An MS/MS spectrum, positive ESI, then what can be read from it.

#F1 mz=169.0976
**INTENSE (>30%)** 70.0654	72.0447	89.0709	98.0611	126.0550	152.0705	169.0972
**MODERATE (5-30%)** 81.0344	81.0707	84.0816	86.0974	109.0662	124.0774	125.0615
C8H13N2O2+; most likely C8H12N2O2 as [M+H]+. No structure assigned. RT = 1.3 min.
Peaks: 169.0972 C8H13N2O2+ precursor | 152.0705 C8H10NO2+ | 126.0550 C6H8NO2+ | 98.0611 C5H8NO+ | 89.0709 C3H9N2O+ | 86.0974 C5H12N+ | 84.0816 C5H10N+ | 81.0707 C6H9+ | 81.0344 C5H5O+ | 72.0447 C3H6NO+ | 70.0654 C4H8N+

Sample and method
Species: Mus musculus
Instrument: Q-Exactive
Preparation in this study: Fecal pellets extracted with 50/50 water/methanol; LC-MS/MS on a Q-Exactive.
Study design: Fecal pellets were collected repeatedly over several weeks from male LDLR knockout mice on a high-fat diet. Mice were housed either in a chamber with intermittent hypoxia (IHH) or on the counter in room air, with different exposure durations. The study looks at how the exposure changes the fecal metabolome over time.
Cage: 4
Time: collection 15
Setting: On counter
Dose: 8 weeks
Treatment: room air control
Genotype: LDLR knockout
Material: feces
Latitude and longitude as deposited: 32.84 N, 117.26 W
Medium: high-fat diet
Extract: 50/50 water/methanol
Data set: Mouse Fecal Metabolites
Tags: Mouse, Fecal, Feces
